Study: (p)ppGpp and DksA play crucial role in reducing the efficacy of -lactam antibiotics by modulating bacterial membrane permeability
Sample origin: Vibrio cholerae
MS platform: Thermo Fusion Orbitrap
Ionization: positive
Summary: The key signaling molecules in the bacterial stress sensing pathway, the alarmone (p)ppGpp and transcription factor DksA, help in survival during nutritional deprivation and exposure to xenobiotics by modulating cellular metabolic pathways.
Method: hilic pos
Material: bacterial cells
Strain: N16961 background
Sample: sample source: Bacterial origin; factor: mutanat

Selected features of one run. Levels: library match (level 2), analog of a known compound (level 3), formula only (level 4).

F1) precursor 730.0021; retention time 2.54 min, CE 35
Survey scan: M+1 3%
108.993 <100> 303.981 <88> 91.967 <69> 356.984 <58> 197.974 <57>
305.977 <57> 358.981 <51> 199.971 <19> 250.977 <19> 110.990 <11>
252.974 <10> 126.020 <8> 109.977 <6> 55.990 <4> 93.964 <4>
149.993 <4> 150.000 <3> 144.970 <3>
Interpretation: No annotation.

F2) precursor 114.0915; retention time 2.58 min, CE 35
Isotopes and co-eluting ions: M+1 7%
114.092 <100>[C6H12NO+ precursor] 79.055 <12>[C6H7+ loss of H2O + NH3] 69.070 <11>[C5H9+ loss of CH3NO] 96.081 <8>[C6H10N+ loss of H2O] 55.055 <4>[C4H7+ loss of C2H5NO]
55.018 <3>[C3H3O+ loss of C3H9N] 69.033 <2> 67.055 <2>[C5H7+ loss of CH5NO] 97.065 <2>[C6H9O+ loss of NH3] 53.952 <2>
77.039 <2>
Interpretation: Composition C6H12NO+; not identified further.

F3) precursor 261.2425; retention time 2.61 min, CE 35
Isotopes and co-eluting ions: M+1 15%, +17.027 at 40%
59.050 <100>[C3H7O+] 57.070 <35>[C4H9+] 103.076 <32>[C5H11O2+ loss of C10H22O] 71.086 <28>[C5H11+ loss of C10H22O3] 85.101 <17>[C6H13+ loss of C9H20O3]
248.772 <6> 54.936 <6> 58.915 <5> 69.055 <5>
Interpretation: C15H33O3+; most likely C15H32O3 as [M+H]+. No structure assigned. Likely class: Organooxygen compounds.
Ranked candidates for C15H32O3 [M+H]+: 1-[2-(2-methoxyethoxy)ethoxy]decane, CCCCCCCCCCOCCOCCOC (0.45); other (0.55)

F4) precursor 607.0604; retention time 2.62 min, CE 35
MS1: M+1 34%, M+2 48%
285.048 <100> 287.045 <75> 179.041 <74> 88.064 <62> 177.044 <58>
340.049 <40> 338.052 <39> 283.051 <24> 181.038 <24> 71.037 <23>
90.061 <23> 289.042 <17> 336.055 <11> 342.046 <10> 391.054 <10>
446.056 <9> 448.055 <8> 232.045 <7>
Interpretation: Unknown.

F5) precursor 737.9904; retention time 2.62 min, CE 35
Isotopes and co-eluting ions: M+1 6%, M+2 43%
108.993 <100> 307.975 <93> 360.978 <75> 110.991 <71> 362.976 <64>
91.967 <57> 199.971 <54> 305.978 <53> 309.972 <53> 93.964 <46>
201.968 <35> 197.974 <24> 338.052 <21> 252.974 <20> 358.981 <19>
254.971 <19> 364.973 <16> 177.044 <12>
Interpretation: No annotation.

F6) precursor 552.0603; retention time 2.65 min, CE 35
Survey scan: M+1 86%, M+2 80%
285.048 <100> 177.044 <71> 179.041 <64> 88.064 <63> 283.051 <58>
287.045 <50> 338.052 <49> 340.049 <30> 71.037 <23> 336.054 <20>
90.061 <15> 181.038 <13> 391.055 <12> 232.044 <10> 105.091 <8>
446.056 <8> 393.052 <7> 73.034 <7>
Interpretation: Unassigned.

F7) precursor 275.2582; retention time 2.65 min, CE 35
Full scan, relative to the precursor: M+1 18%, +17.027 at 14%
59.050 <100>[C3H7O+] 57.070 <47>[C4H9+] 71.086 <46>[C5H11+] 85.102 <32>[C6H13+ loss of C10H22O3] 69.070 <4>
117.091 <4> 57.034 <3> 97.101 <2> 142.949 <2> 64.010 <2>
113.060 <2> 54.956 <2>
Interpretation: C16H35O3+; most likely C16H34O3 as [M+H]+. No structure assigned.
Ranked candidates for C16H34O3 [M+H]+: 1-(1-decoxypropan-2-yloxy)propan-2-ol, CCCCCCCCCCOCC(C)OCC(C)O (0.11); CC(C)CCCC(C)CCOCC(C)OCC(C)O (in silico) (0.08); other (0.81)

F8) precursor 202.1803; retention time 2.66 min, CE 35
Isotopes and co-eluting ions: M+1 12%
202.181 <100>[C11H24NO2+ precursor] 102.092 <97>[C5H12NO+ loss of C6H12O] 62.061 <30>[C2H8NO+ loss of C9H16O] 84.081 <14>[C5H10N+ tetrahydropyridinium (piperidine type)] 85.065 <14>[C5H9O+ loss of C6H15NO]
81.070 <5>[C6H9+ loss of C5H15NO2] 123.117 <4>[C9H15+ loss of C2H9NO2] 58.066 <3> 67.055 <2>[C5H7+ loss of C6H17NO2] 146.118 <2>
59.050 <2> 83.086 <2>[C6H11+ loss of C5H13NO2]
Interpretation: [M+H]+, C11H23NO2, CC1(C)CC(O)CC(C)(C)N1CCO, 4-Hydroxy-1-(2-hydroxyethyl)-2,2,6,6-tetramethylpiperidine [level 2]

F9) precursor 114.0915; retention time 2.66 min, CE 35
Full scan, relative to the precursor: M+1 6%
114.092 <100>[C6H12NO+ precursor] 79.055 <16>[C6H7+ loss of H2O + NH3] 69.070 <12>[C5H9+ loss of CH3NO] 96.081 <8>[C6H10N+ loss of H2O] 55.054 <5>[C4H7+ loss of C2H5NO]
72.081 <3>[C4H10N+ loss of C2H2O] 55.018 <3>[C3H3O+ loss of C3H9N] 67.055 <3>[C5H7+ loss of CH5NO] 68.050 <2>[C4H6N+ loss of C2H6O] 97.065 <2>[C6H9O+ loss of NH3]
79.892 <2> 83.869 <2>
Interpretation: Composition C6H12NO+; not identified further.

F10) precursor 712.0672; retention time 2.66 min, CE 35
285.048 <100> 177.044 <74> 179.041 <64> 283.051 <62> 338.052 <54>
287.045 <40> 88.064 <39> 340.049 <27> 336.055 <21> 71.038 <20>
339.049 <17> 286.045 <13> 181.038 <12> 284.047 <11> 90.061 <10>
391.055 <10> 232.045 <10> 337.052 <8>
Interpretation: Unknown.

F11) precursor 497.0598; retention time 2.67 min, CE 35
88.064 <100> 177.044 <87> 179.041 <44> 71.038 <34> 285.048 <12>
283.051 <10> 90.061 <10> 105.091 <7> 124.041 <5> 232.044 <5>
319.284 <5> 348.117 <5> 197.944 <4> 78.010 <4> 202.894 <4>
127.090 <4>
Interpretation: Unknown.

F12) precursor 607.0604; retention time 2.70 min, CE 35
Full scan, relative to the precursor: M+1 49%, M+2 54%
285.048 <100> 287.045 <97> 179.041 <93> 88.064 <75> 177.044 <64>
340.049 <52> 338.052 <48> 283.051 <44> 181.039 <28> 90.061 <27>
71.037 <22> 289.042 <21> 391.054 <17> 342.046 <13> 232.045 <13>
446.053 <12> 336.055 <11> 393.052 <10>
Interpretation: Unknown.

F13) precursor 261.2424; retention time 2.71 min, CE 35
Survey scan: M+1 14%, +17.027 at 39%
59.050 <100>[C3H7O+] 57.070 <42>[C4H9+] 103.076 <39>[C5H11O2+ loss of C10H22O] 71.086 <38>[C5H11+ loss of C10H22O3] 85.102 <21>[C6H13+ loss of C9H20O3]
112.896 <8> 138.862 <6>
Interpretation: C15H33O3+; most likely C15H32O3 as [M+H]+. No structure assigned. Likely class: Organooxygen compounds.
Ranked candidates for C15H32O3 [M+H]+: 1-[2-(2-methoxyethoxy)ethoxy]decane, CCCCCCCCCCOCCOCCOC (0.45); other (0.55)

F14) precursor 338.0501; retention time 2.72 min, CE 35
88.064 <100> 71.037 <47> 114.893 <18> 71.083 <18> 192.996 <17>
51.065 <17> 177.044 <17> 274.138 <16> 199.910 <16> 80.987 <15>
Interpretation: Unassigned.

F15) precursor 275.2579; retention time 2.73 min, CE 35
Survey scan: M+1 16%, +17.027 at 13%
59.050 <100>[C3H7O+] 57.070 <58>[C4H9+] 71.086 <52>[C5H11+] 85.102 <40>[C6H13+ loss of C10H22O3] 117.091 <4>[C6H13O2+ loss of C10H22O]
57.034 <4>[C3H5O+] 69.070 <3> 68.063 <2> 149.904 <2> 74.913 <2>
224.071 <2> 249.280 <2> 56.937 <2> 75.011 <2> 91.028 <2>
Interpretation: C16H35O3+; most likely C16H34O3 as [M+H]+. No structure assigned.
Ranked candidates for C16H34O3 [M+H]+: 1-(1-decoxypropan-2-yloxy)propan-2-ol, CCCCCCCCCCOCC(C)OCC(C)O (0.11); CC(C)CCCC(C)CCOCC(C)OCC(C)O (in silico) (0.08); other (0.81)

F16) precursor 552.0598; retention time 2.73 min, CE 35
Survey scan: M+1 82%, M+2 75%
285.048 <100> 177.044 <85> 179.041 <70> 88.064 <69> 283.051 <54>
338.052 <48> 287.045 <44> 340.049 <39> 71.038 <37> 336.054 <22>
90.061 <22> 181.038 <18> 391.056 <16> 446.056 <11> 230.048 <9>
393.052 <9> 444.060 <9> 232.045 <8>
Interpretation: Unknown.

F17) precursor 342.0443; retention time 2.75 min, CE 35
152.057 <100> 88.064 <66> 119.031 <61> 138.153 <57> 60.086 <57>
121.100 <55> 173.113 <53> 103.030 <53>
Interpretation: No annotation.

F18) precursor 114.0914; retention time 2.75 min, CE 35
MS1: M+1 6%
114.092 <100>[C6H12NO+ precursor] 79.055 <13>[C6H7+ loss of H2O + NH3] 69.070 <12>[C5H9+ loss of CH3NO] 96.081 <7>[C6H10N+ loss of H2O] 55.054 <6>[C4H7+ loss of C2H5NO]
67.055 <3>[C5H7+ loss of CH5NO] 55.018 <3>[C3H3O+ loss of C3H9N] 68.050 <2>[C4H6N+ loss of C2H6O] 109.094 <2> 97.065 <2>[C6H9O+ loss of NH3]
102.922 <2> 75.879 <2>
Interpretation: Composition C6H12NO+; not identified further.

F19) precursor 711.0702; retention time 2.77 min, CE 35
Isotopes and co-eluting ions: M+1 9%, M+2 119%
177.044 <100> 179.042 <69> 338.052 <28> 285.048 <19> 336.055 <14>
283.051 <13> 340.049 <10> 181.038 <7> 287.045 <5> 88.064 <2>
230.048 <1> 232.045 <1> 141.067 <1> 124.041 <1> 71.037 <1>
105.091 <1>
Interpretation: Not annotated.

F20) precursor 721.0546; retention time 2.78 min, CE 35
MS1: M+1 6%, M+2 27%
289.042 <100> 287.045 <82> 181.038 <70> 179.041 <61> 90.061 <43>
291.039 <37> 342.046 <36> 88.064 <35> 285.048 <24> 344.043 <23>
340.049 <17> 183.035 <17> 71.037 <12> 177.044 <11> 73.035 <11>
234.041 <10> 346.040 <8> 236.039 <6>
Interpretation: Unknown.

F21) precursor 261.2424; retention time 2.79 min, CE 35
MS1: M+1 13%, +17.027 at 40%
59.050 <100>[C3H7O+] 57.070 <43>[C4H9+] 103.076 <32>[C5H11O2+ loss of C10H22O] 71.086 <28>[C5H11+ loss of C10H22O3] 85.102 <18>[C6H13+ loss of C9H20O3]
112.896 <12> 101.896 <8> 183.974 <6> 233.180 <6> 160.953 <6>
136.933 <5> 158.080 <5>
Interpretation: C15H33O3+; most likely C15H32O3 as [M+H]+. No structure assigned. Likely class: Organooxygen compounds.
Ranked candidates for C15H32O3 [M+H]+: 1-[2-(2-methoxyethoxy)ethoxy]decane, CCCCCCCCCCOCCOCCOC (0.45); other (0.55)

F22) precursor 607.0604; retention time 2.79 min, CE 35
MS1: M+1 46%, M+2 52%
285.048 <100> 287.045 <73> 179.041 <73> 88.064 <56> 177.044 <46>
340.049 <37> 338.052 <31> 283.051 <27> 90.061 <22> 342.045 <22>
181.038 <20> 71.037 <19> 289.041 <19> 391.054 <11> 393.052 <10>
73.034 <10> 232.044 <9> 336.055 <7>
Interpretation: Not annotated.

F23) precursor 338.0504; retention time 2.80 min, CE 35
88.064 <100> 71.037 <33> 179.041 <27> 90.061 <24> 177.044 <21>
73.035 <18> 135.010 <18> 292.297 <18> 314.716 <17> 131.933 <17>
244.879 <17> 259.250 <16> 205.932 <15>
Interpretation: No confident match or formula.

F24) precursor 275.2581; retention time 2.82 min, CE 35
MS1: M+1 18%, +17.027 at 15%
59.050 <100>[C3H7O+] 57.070 <52>[C4H9+] 71.086 <32>[C5H11+] 85.102 <29>[C6H13+ loss of C10H22O3] 117.091 <5>[C6H13O2+ loss of C10H22O]
69.070 <3> 196.955 <2> 54.966 <2>
Interpretation: C16H35O3+; most likely C16H34O3 as [M+H]+. No structure assigned.
Ranked candidates for C16H34O3 [M+H]+: 1-(1-decoxypropan-2-yloxy)propan-2-ol, CCCCCCCCCCOCC(C)OCC(C)O (0.11); CC(C)CCCC(C)CCOCC(C)OCC(C)O (in silico) (0.08); other (0.81)

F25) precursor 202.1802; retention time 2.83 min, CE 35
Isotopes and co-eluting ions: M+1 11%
202.181 <100>[C11H24NO2+ precursor] 102.092 <92>[C5H12NO+ loss of C6H12O] 62.060 <32>[C2H8NO+ loss of C9H16O] 85.065 <14>[C5H9O+ loss of C6H15NO] 84.081 <12>[C5H10N+ tetrahydropyridinium (piperidine type)]
57.070 <5>[C4H9+ loss of C7H15NO2] 81.070 <4>[C6H9+ loss of C5H15NO2] 123.117 <4>[C9H15+ loss of C2H9NO2] 58.065 <2>[C3H8N+ loss of C8H16O2] 115.012 <2>
128.886 <2> 67.054 <2>[C5H7+ loss of C6H17NO2]
Interpretation: C11H23NO2, seen as [M+H]+. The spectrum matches 4-Hydroxy-1-(2-hydroxyethyl)-2,2,6,6-tetramethylpiperidine, CC1(C)CC(O)CC(C)(C)N1CCO (MSI level 2).

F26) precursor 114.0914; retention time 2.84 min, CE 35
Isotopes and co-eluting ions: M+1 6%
114.092 <100>[C6H12NO+ precursor] 69.070 <13>[C5H9+ loss of CH3NO] 79.055 <11>[C6H7+ loss of H2O + NH3] 96.081 <8>[C6H10N+ loss of H2O] 55.054 <6>[C4H7+ loss of C2H5NO]
97.065 <3>[C6H9O+ loss of NH3] 55.018 <2>[C3H3O+ loss of C3H9N] 68.050 <2>[C4H6N+ loss of C2H6O]
Interpretation: Composition C6H12NO+; not identified further.

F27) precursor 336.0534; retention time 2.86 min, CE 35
88.064 <100> 59.049 <88> 103.076 <66> 71.037 <61> 57.070 <56>
302.722 <33> 319.229 <32> 124.041 <31>[C6H6NO2+]
Interpretation: Formula only (level 4): ion C18H11ClN3O2+; adduct uncertain.

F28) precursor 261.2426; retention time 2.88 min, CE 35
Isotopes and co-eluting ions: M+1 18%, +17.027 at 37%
59.050 <100>[C3H7O+] 57.070 <38>[C4H9+] 103.076 <35>[C5H11O2+ loss of C10H22O] 71.086 <34>[C5H11+ loss of C10H22O3] 85.101 <20>[C6H13+ loss of C9H20O3]
112.896 <9> 68.945 <7> 167.990 <6> 53.953 <6>
Interpretation: C15H33O3+; most likely C15H32O3 as [M+H]+. No structure assigned. Likely class: Organooxygen compounds.
Ranked candidates for C15H32O3 [M+H]+: 1-[2-(2-methoxyethoxy)ethoxy]decane, CCCCCCCCCCOCCOCCOC (0.45); other (0.55)

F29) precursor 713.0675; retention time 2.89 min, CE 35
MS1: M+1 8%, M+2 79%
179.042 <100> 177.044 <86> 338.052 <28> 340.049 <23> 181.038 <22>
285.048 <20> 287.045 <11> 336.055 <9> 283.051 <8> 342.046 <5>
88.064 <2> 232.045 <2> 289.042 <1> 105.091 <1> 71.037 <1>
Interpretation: Unassigned.
